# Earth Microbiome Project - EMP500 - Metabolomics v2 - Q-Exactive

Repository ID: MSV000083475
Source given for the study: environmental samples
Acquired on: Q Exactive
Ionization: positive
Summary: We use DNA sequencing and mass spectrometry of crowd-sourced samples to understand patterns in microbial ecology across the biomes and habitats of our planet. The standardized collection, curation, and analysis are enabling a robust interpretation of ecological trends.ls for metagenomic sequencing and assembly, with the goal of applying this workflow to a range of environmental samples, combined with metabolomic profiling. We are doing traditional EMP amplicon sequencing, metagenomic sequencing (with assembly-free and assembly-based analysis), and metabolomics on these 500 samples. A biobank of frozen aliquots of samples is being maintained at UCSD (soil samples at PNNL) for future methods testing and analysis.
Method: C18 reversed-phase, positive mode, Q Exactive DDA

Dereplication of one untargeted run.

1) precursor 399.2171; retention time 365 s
strong (>30%): 57.0704 [C4H9+] 313.1436 [C19H21O4+ (C5H10O lost)]
medium (5-30%): 95.0857 [C7H11+] 109.1013 [C8H13+] 111.0803 [C7H11O+] 125.0961 [C8H13O+] 139.0754 [C8H11O2+] 149.1328 [C11H17+] 151.1483 [C11H19+] 167.1430 [C11H19O+] 189.0913 [C12H13O2+] 195.1381 [C12H19O2+] 217.0858 [C13H13O3+] 257.0808 [C15H13O4+] 315.1586 [C19H23O4+ (C5H8O lost)]
weak (<5%): 64.9778 123.1169 153.0908 194.9347 197.0960 201.0913 229.0863 257.1173 285.1130 285.1482 [C18H21O3+] 286.1196 343.1539 399.2160 [C24H31O5+ (precursor)]
Assignment: Composition C24H31O5+; not identified further.

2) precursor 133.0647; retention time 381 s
strong (>30%): 105.0700 [C8H9+ (CO lost)] 133.0652 [C9H9O+ (precursor)]
medium (5-30%): 79.0545 [C6H7+ (C3H2O lost)] 103.0543 [C8H7+ (CH2O lost)] 123.0804
weak (<5%): 89.0023 95.0495 118.8428 122.0951
Assignment: Composition C9H9O+; not identified further.

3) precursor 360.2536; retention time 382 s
strong (>30%): 360.2536 [C22H34NO3+ (precursor)]
medium (5-30%): 57.0704 [C4H9+] 84.0810 [C5H10N+] 86.0966 [C5H12N+] 126.0914 [C7H12NO+] 147.0443 [C9H7O2+] 203.1067 [C13H15O2+] 233.1540 [C15H21O2+] 342.2424 [C22H32NO2+ (H2O lost)] 346.3786
weak (<5%): 99.0085 [C4H3O3+] 107.0946
Assignment: Likely formula C22H33NO3 ([M+H]+, ion C22H34NO3+).
Ranked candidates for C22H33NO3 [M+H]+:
CC(C)(C)c1cc(C=CC(=O)ON2CCCCC2)cc(C(C)(C)C)c1O, p=0.14
not listed, p=0.86

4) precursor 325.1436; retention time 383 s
strong (>30%): 167.0857 [C13H11+] 179.0862 [C14H11+] 195.0806 [C14H11O+] 205.0645 [C15H9O+] 223.0755 [C15H11O2+] 233.0599 251.0696 [C16H11O3+ (C4H10O lost)] 251.1079
medium (5-30%): 58.9659 178.0775 250.1467 250.8880 278.1706 279.1010 [C18H15O3+ (C2H6O lost)] 311.9074
Assignment: Likely formula C20H20O4 ([M+H]+, ion C20H21O4+).
Ranked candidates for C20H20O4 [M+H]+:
diethyl (E)-2,3-diphenylbut-2-enedioate, CCOC(=O)C(=C(C(=O)OCC)c1ccccc1)c1ccccc1, p=0.34
not listed, p=0.66

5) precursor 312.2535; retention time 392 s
strong (>30%): 60.0449 [C2H6NO+] 252.2318 [C16H30NO+ (C2H4O2 lost)] 270.2434 [C16H32NO2+ (C2H2O lost)] 312.2534 [C18H34NO3+ (precursor)]
medium (5-30%): 57.0703 [C4H9+] 60.0831 67.0546 [C5H7+] 69.0703 [C5H9+] 81.0704 [C6H9+] 83.0857 [C6H11+] 95.0857 [C7H11+] 97.1016 [C7H13+] 109.1011 [C8H13+] 114.1280 [C7H16N+] 133.1015 [C10H13+] 154.1227 [C9H16NO+] 172.1349 180.9124 217.1946 [C16H25+ (C2H9NO3 lost)] 235.2053 [C16H27O+ (C2H7NO2 lost)]
weak (<5%): 52.9906
Assignment: Composition C18H34NO3+; not identified further.

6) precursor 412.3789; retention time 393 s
strong (>30%): 255.2321 [C16H31O2+] 312.2899 [C19H38NO2+] 412.3786 [C25H50NO3+ (precursor)]
medium (5-30%): 62.0605 [C2H8NO+] 85.0650 [C5H9O+] 102.0914 [C5H12NO+] 123.1170 [C9H15+] 272.2581 [C16H34NO2+]
weak (<5%): 57.0704 81.0700 84.0810 184.1693 272.8325 356.3160
Assignment: Likely formula C25H49NO3 ([M+H]+, ion C25H50NO3+).
Ranked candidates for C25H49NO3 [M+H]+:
CCCCCCCCCCCCCC(=O)OCCN1C(C)(C)CC(O)CC1(C)C (in silico), p=0.18
not listed, p=0.82

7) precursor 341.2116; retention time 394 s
strong (>30%): 57.0704 [C4H9+] 255.1380 [C17H19O2+ (C5H10O lost)]
medium (5-30%): 109.1012 [C8H13+] 151.1481 [C11H19+] 159.0803 [C11H11O+] 167.1426 [C11H19O+] 195.1384 [C12H19O2+] 199.0742 199.1123 [C14H15O+] 341.2084 [C22H29O3+ (precursor)]
weak (<5%): 54.9242 95.0859 125.0953 [C8H13O+] 297.2234
Assignment: Composition C22H29O3+; not identified further.

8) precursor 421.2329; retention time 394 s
strong (>30%): 146.9819 [C2H5NaO4P+] 421.2327 [C18H39NaO7P+ (precursor)]
medium (5-30%): 203.0446 [C6H13NaO4P+] 221.0551 [C6H15NaO5P+] 321.1438 [C12H27NaO6P+]
weak (<5%): 75.9814 80.9482 90.9766 141.0883 [C6H14NaO2+] 164.9938 343.9973 403.9737
Assignment: Likely formula C18H39O7P ([M+Na]+, ion C18H39NaO7P+).
Ranked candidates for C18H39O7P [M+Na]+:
Tri(butoxyethyl)phosphate, CCCCOCCOP(=O)(OCCOCCCC)OCCOCCCC, p=0.17
not listed, p=0.83

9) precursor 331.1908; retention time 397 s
strong (>30%): 57.0704 [C4H9+] 215.1073 [C14H15O2+] 217.0860 [C13H13O3+] 233.1175 [C14H17O3+ (C6H10O lost)] 257.1175 [C16H17O3+ (C4H10O lost)] 313.1799 [C20H25O3+ (H2O lost)] 331.1891 [C20H27O4+ (precursor)]
medium (5-30%): 90.8616 159.0441 [C10H7O2+] 177.0546 [C10H9O3+] 191.0711 [C11H11O3+] 193.0849 [C11H13O3+] 197.0957 [C14H13O+] 211.1120 [C15H15O+] 219.0642 [C12H11O4+] 229.1211 239.1070 285.1847 [C19H25O2+ (CH2O2 lost)] 289.1813 295.1697 [C20H23O2+ (2 H2O lost)]
weak (<5%): 64.9777
Assignment: Composition C20H27O4+; not identified further.

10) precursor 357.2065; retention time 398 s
strong (>30%): 57.0704 [C4H9+] 301.1438 [C18H21O4+ (C4H8 lost)] 357.2063 [C22H29O4+ (precursor)]
medium (5-30%): 185.0595 [C12H9O2+] 217.0860 [C13H13O3+] 241.1223 [C16H17O2+] 258.1243 [C16H18O3+•] 273.1488 [C17H21O3+ (C5H8O lost)] 297.1839 [C20H25O2+ (C2H4O2 lost)] 329.2122 [C21H29O3+ (CO lost)]
weak (<5%): 95.0144 109.0966 184.0285 202.0625 259.7077 301.0865
Assignment: Composition C22H29O4+; not identified further.

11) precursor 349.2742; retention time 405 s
strong (>30%): 57.0704 [C4H9+] 69.0703 [C5H9+] 89.0599 111.1169 [C8H15+] 293.2104 [C18H29O3+ (C4H8 lost)]
medium (5-30%): 71.0859 [C5H11+] 85.1014 [C6H13+] 133.0858 180.7964 183.1018 [C10H15O3+] 191.1431 [C13H19O+] 237.1476 [C14H21O3+] 239.1644 [C14H23O3+] 247.2061 [C17H27O+] 349.2773 [C22H37O3+ (precursor)]
weak (<5%): 56.9865 60.0597 224.1753 237.9500
Assignment: Composition C22H37O3+; not identified further.

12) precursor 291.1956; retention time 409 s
strong (>30%): 57.0705 [C4H9+] 189.1277 [C13H17O+] 291.1949 [C18H27O3+ (precursor)]
medium (5-30%): 56.8931 69.0816 70.0509 102.0893 176.0890 201.0901 205.1226 [C13H17O2+ (C5H10O lost)] 216.1158 217.1219 [C14H17O2+ (C4H10O lost)] 273.1847 [C18H25O2+ (H2O lost)]
Assignment: Composition C18H27O3+; not identified further.

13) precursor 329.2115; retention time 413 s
strong (>30%): 273.1488 [C17H21O3+ (C4H8 lost)] 301.2164 [C20H29O2+ (CO lost)] 329.2106 [C21H29O3+ (precursor)]
medium (5-30%): 57.0704 [C4H9+] 159.0808 [C11H11O+] 215.1074 [C14H15O2+] 217.0858 [C13H13O3+] 227.1429 [C16H19O+] 229.1226 [C15H17O2+] 245.1528 [C16H21O2+ (C5H8O lost)] 271.1694 [C18H23O2+ (C3H6O lost)]
weak (<5%): 54.9105 55.0548 69.0703 72.9157 123.8955 173.0593 189.0924 191.1453 199.1475 201.1274 201.1629 217.1229 255.1377 255.8949 257.1165 283.2068 287.1639
Assignment: Composition C21H29O3+; not identified further.

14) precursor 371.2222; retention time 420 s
strong (>30%): 371.2222 [C23H31O4+ (precursor)]
medium (5-30%): 224.8228 272.1049 [C16H16O4+•] 314.1509 [C19H22O4+•] 315.1595 [C19H23O4+ (C4H8 lost)] 353.2106 [C23H29O3+ (H2O lost)]
weak (<5%): 53.9106
Assignment: Composition C23H31O4+; not identified further.

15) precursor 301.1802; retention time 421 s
strong (>30%): 57.0705 [C4H9+] 245.1176 [C15H17O3+ (C4H8 lost)] 301.1796 [C19H25O3+ (precursor)]
medium (5-30%): 121.1014 [C9H13+] 135.0441 [C8H7O2+] 143.0854 [C11H11+] 164.9217 169.1013 [C13H13+] 171.1168 [C13H15+] 177.0911 [C11H13O2+] 187.1118 [C13H15O+] 189.1273 [C13H17O+] 199.1109 [C14H15O+] 203.1058 [C13H15O2+ (C6H10O lost)] 217.1226 [C14H17O2+ (C5H8O lost)] 227.1053 237.1641 [C18H21+ (CH2O2 + H2O lost)] 255.1747 [C18H23O+ (CH2O2 lost)] 273.1847 [C18H25O2+ (CO lost)] 283.1701 [C19H23O2+ (H2O lost)]
weak (<5%): 65.0283
Assignment: Composition C19H25O3+; not identified further.

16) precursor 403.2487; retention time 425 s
strong (>30%): 287.1643 [C18H23O3+] 315.1594 [C19H23O4+ (C5H12O lost)] 371.2221 [C23H31O4+ (CH4O lost)]
medium (5-30%): 57.0705 [C4H9+] 197.0815 [C10H13O4+] 343.2259 [C22H31O3+ (C2H4O2 lost)]
weak (<5%): 67.0395 94.9285 124.1607 235.1983 275.8085 339.0588 348.3184
Assignment: Likely formula C24H34O5 ([M+H]+, ion C24H35O5+).

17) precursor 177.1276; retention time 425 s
strong (>30%): 177.1276 [C12H17O+ (precursor)]
medium (5-30%): 57.0704 [C4H9+] 161.0963 [C11H13O+ (CH4 lost)]
weak (<5%): 105.0701 [C8H9+ (C4H8O lost)] 107.0493 [C7H7O+ (C5H10 lost)] 121.0652 [C8H9O+ (C4H8 lost)] 133.0649 [C9H9O+ (C3H8 lost)]
Assignment: Composition C12H17O+; not identified further.

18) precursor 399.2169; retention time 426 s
strong (>30%): 57.0704 [C4H9+]
medium (5-30%): 258.0890 285.1123 [C17H17O4+] 286.1202 315.1592 [C19H23O4+ (C5H8O lost)] 342.1459 343.1546 [C20H23O5+ (C4H8 lost)] 399.2175 [C24H31O5+ (precursor)]
weak (<5%): 64.9777 139.8480 193.1563 203.1077 229.0852 259.0962 262.9226 268.1101 269.0813 270.0911 287.0920 287.1649 297.1489 315.1227 358.2465 369.1699
Assignment: Composition C24H31O5+; not identified further.

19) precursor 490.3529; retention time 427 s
strong (>30%): 233.1901 [C16H25O+] 301.1803 [C19H25O3+] 357.2427 [C23H33O3+]
medium (5-30%): 177.1275 [C12H17O+]
weak (<5%): 78.9248 151.1201 235.1696 301.9893 456.5532
Assignment: Level 4: C29H48NO5+.

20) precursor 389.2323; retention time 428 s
strong (>30%): 57.0704 [C4H9+] 273.1488 [C17H21O3+]
medium (5-30%): 177.0907 [C11H13O2+] 183.1382 [C11H19O2+] 185.1534 [C11H21O2+] 189.0909 [C12H13O2+] 205.0857 [C12H13O3+] 217.0864 [C13H13O3+] 219.1016 [C13H15O3+] 233.0816 [C13H13O4+] 303.1585 [C18H23O4+ (C5H10O lost)] 315.1593 [C19H23O4+ (C4H10O lost)] 389.2318 [C23H33O5+ (precursor)]
weak (<5%): 59.0311 83.0857 175.0765 231.1020 275.1630 305.1738 371.2249
Assignment: Composition C23H33O5+; not identified further.

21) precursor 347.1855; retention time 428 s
strong (>30%): 57.0704 [C4H9+] 217.1228 [C14H17O2+] 245.1172 [C15H17O3+] 273.1123 [C16H17O4+ (C4H10O lost)]
medium (5-30%): 111.0805 [C7H11O+] 161.0599 [C10H9O2+] 161.0963 [C11H13O+] 171.1167 [C13H15+] 189.1274 [C13H17O+] 199.1111 [C14H15O+] 201.1280 [C14H17O+] 227.1073 [C15H15O2+] 235.1323 [C14H19O3+] 347.1863 [C20H27O5+ (precursor)]
weak (<5%): 109.0643 133.1011 [C10H13+] 135.0438 173.1320 175.1116 189.0547 229.1212 243.1375 255.1019 263.1287 [C15H19O4+ (C5H8O lost)] 283.1702 [C19H23O2+ (CH2O2 + H2O lost)] 291.1236 [C16H19O5+ (C4H8 lost)] 301.1785 329.1752 [C20H25O4+ (H2O lost)]
Assignment: Composition C20H27O5+; not identified further.

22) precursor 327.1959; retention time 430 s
strong (>30%): 57.0704 [C4H9+] 239.1069 [C16H15O2+ (C5H12O lost)]
medium (5-30%): 195.0806 [C14H11O+] 204.1146 214.0990 [C14H14O2+•] 227.1068 [C15H15O2+] 229.1226 [C15H17O2+ (C6H10O lost)] 237.1288 271.1335 [C17H19O3+ (C4H8 lost)] 327.1952 [C21H27O3+ (precursor)]
weak (<5%): 84.0584 111.0809 165.0915 203.1063 [C13H15O2+] 224.0837 253.1246 256.1073 299.2021 312.1692
Assignment: Composition C21H27O3+; not identified further.
